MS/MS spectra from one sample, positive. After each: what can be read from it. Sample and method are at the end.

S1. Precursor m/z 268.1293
m/z = 86.0971 | I = 20 | ion = C5H12N+ (loss of C7H6N2O4)
m/z = 137.0347 | I = 25 | ion = C6H5N2O2+ (loss of C6H13NO2)
m/z = 154.0614 | I = 10 | ion = C6H8N3O2+ (loss of C6H10O2)
m/z = 155.0454 | I = 15 | ion = C6H7N2O3+ (loss of C6H11NO)
m/z = 180.0118 | I = 5
m/z = 222.1240 | I = 100 | ion = C11H16N3O2+ (loss of CH2O2)
m/z = 250.1184 | I = 4 | ion = C12H16N3O3+ (loss of H2O)
m/z = 268.1293 | I = 22 | ion = C12H18N3O4+ (precursor)
Assignment: Likely formula C12H17N3O4 ([M+H]+, ion C12H18N3O4+). Observed at 669 s.

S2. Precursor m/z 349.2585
m/z = 67.0551 | I = 36 | ion = C5H7+
m/z = 71.0499 | I = 25 | ion = C4H7O+
m/z = 81.0706 | I = 59 | ion = C6H9+
m/z = 93.0705 | I = 44 | ion = C7H9+
m/z = 95.0861 | I = 72 | ion = C7H11+
m/z = 107.0860 | I = 42 | ion = C8H11+
m/z = 109.1017 | I = 37 | ion = C8H13+
m/z = 121.1015 | I = 100 | ion = C9H13+
m/z = 135.1171 | I = 78 | ion = C10H15+
m/z = 139.1120 | I = 30 | ion = C9H15O+
m/z = 147.1171 | I = 25 | ion = C11H15+
m/z = 149.1328 | I = 28 | ion = C11H17+
m/z = 259.2062 | I = 35 | ion = C18H27O+ (loss of H10O5)
m/z = 277.2168 | I = 75 | ion = C18H29O2+ (loss of H8O4)
Assignment: Likely formula C18H36O6 ([M+H]+, ion C18H37O6+). Likely class: Fatty Acyls. Observed at 670 s.
Chance of each structure for C18H36O6 [M+H]+: 9,10,12,13-Tetrahydroxyoctadecanoic acid, CCCCCC(O)C(O)CC(O)C(O)CCCCCCCC(=O)O, p=19% | O=C(O)CCCCCCCC(O)CCC(O)C(O)CCCCCO (in silico), p=5% | not listed, p=76%

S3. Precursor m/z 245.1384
m/z = 97.0654 | I = 6 | ion = C6H9O+ (loss of C6H12O4)
m/z = 99.0446 | I = 6 | ion = C5H7O2+ (loss of C7H14O3)
m/z = 105.0704 | I = 6 | ion = C8H9+ (loss of C4H12O5)
m/z = 107.0860 | I = 28 | ion = C8H11+ (loss of C4H10O5)
m/z = 121.1016 | I = 10 | ion = C9H13+ (loss of C3H8O5)
m/z = 135.1172 | I = 7 | ion = C10H15+ (loss of C2H6O5)
m/z = 145.1015 | I = 7 | ion = C11H13+ (loss of CH8O5)
m/z = 163.1120 | I = 33 | ion = C11H15O+ (loss of CH6O4)
m/z = 167.1071 | I = 20 | ion = C10H15O2+ (loss of C2H6O3)
m/z = 169.0862 | I = 100 | ion = C9H13O3+ (loss of C3H8O2)
m/z = 181.1227 | I = 19 | ion = C11H17O2+ (loss of CH2O2 + H2O)
m/z = 191.1070 | I = 13 | ion = C12H15O2+ (loss of 3 H2O)
m/z = 209.1177 | I = 9 | ion = C12H17O3+ (loss of 2 H2O)
m/z = 227.1280 | I = 9 | ion = C12H19O4+ (loss of H2O)
Assignment: Likely formula C12H20O5 ([M+H]+, ion C12H21O5+). Observed at 670 s.

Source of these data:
Organism or sample type: Mus musculus
Mass spectrometer: Q-Exactive
Study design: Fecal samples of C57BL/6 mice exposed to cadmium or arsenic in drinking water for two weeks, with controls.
Method: nanoLC Q-Exactive positive DDA
Material: feces
Medium: drinking water
Time: 2 weeks exposure
Strain: C57BL/6
Title: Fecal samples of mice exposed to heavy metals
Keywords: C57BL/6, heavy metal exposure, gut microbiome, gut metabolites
